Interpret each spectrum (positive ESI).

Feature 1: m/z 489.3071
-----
297.1232 10
262.1628 11
261.1595 83 "C15H21N2O2+"
243.1698 32 "C12H23N2O3+"
234.1684 13
233.1647 85 "C14H21N2O+"
229.1545 40 "C11H21N2O3+"
227.1179 10 "C14H15N2O+"
177.0543 15 "C10H9O3+"
120.0808 49 "C8H10N+"
116.0706 50 "C5H10NO2+"
86.0964 100 "C5H12N+"
85.0284 18 "C4H5O2+"
70.0653 24 "C4H8N+"
-----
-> Likely formula C26H40N4O5 ([M+H]+, ion C26H41N4O5+). Likely class: Polypeptides. (p = 0.95). RT 205 s.
Candidates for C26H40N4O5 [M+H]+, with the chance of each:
- CCC(C)C(N)C(=O)NC(Cc1ccccc1)C(=O)NC(C(=O)N1CCCC1C(=O)O)C(C)CC (in silico): 0.09
- CCC(C)C(N)C(=O)NC(Cc1ccccc1)C(=O)NC(CC(C)C)C(=O)N1CCCC1C(=O)O (in silico): 0.03
- CCC(C)C(NC(=O)C(Cc1ccccc1)NC(=O)C(N)CC(C)C)C(=O)N1CCCC1C(=O)O (in silico): 0.03
- something else: 0.85

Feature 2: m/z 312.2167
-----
312.2166 23 "C17H30NO4+ (precursor)"
255.1590 4 "C14H23O4+"
253.1432 7 "C14H21O4+"
151.1118 4 "C10H15O+"
135.1169 3
133.1015 3
123.1168 4 "C9H15+"
85.0284 100 "C4H5O2+"
81.0700 7 "C6H9+"
67.0544 6 "C5H7+"
60.0812 5 "C3H10N+"
-----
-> CAR 10:2, C17H29NO4, [M+H]+; acylcarnitine by its class-specific fragments. RT 220 s.

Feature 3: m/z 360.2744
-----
360.2745 53 "C19H38NO5+ (precursor)"
283.1903 10 "C16H27O4+"
223.1696 6
181.1589 7 "C12H21O+"
163.1480 8 "C12H19+"
121.1013 8 "C9H13+"
109.1013 6 "C8H13+"
97.0647 6 "C6H9O+"
95.0855 11 "C7H11+"
93.0698 7 "C7H9+"
86.0317 8
85.0285 100 "C4H5O2+"
81.0699 10 "C6H9+"
60.0812 12 "C3H10N+"
-----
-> Fragments are those of a acylcarnitine. Mass fits CAR 12:0;O, C19H37NO5, as [M+H]+. RT 216 s.

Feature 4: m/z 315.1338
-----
315.1337 22 "C17H19N2O4+ (precursor)"
299.1387 8
297.1232 4 "C17H17N2O3+"
287.1386 6 "C16H19N2O3+"
269.1278 4 "C16H17N2O2+"
255.1590 12
243.1127 14 "C14H15N2O2+"
186.0915 5 "C12H12NO+"
157.0495 6 "C7H9O4+"
153.1274 5
86.0318 7
85.0284 100 "C4H5O2+"
69.0701 4 "C5H9+"
60.0812 5 "C3H10N+"
-----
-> Ion formula C17H19N2O4+; adduct and structure open. (p = 0.96). RT 222 s.

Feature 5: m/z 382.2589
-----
382.2587 82 "C21H36NO5+ (precursor)"
161.1324 22 "C12H17+"
145.1013 16 "C11H13+"
121.1014 16 "C9H13+"
119.0856 30 "C9H11+"
109.1012 21 "C8H13+"
107.0856 19 "C8H11+"
105.0700 16 "C8H9+"
95.0855 28 "C7H11+"
93.0699 25 "C7H9+"
91.0542 19 "C7H7+"
85.0285 100 "C4H5O2+"
81.0699 26 "C6H9+"
60.0812 37 "C3H10N+"
-----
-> [M+H]+ of CAR 14:3;O, C21H35NO5 (rule-based lipid annotation). RT 219 s.

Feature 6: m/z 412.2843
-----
412.2844 34 "C26H38NO3+ (precursor)"
337.2522 49 "C24H33O+"
319.2418 40 "C24H31+"
213.1638 38 "C16H21+"
199.1484 92 "C15H19+"
161.1324 77 "C12H17+"
159.1168 53 "C12H15+"
158.0812 46 "C7H12NO3+"
147.1169 33 "C11H15+"
145.1013 35 "C11H13+"
133.1014 37 "C10H13+"
105.0699 29 "C8H9+"
81.0700 68 "C6H9+"
76.0395 100 "C2H6NO2+"
-----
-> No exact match. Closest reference: Glycoursodeoxycholic acid, CC(CCC(=O)NCC(=O)O)C1CCC2C3C(O)CC4CC(O)CCC4(C)C3CCC12C ([M+H-2H2O]+ 414.3003), shifted by -2.0157 (-H2). (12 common, 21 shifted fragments) That gives C26H38NO3+. The link is tentative. RT 223 s.

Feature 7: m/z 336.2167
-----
336.2168 41 "C19H30NO4+ (precursor)"
277.1433 13 "C16H21O4+"
175.1119 7 "C12H15O+"
157.0494 4
147.1170 19 "C11H15+"
133.1014 8 "C10H13+"
119.0856 4
105.0700 7 "C8H9+"
91.0542 6 "C7H7+"
86.0319 5
85.0285 100 "C4H5O2+"
81.0699 4
60.0812 9 "C3H10N+"
-----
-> Ion formula C19H30NO4+; adduct and structure open. Likely class: Fatty Acyls. (p = 1.00). RT 214 s.

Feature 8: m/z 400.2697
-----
400.2693 100 "C21H38NO6+ (precursor)"
197.1538 23 "C12H21O2+"
161.1324 12 "C12H17+"
144.1020 8 "C7H14NO2+"
135.1169 8 "C10H15+"
119.0857 10 "C9H11+"
107.0855 8 "C8H11+"
99.0804 20 "C6H11O+"
95.0855 16 "C7H11+"
93.0698 9 "C7H9+"
85.0285 48 "C4H5O2+"
81.0700 13 "C6H9+"
71.0857 20 "C5H11+"
60.0812 23 "C3H10N+"
-----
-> CAR 14:2;O2, C21H37NO6, [M+H]+; acylcarnitine by its class-specific fragments. RT 210 s.

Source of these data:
Organism: Homo sapiens
Instrument: Q Exactive
Study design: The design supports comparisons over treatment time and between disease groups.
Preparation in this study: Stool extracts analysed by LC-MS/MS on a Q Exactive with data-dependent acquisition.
Clinical group: Crohn's disease
Material: feces
Time: week 6
Data set: Untargeted Metabolomics Samples UCSD
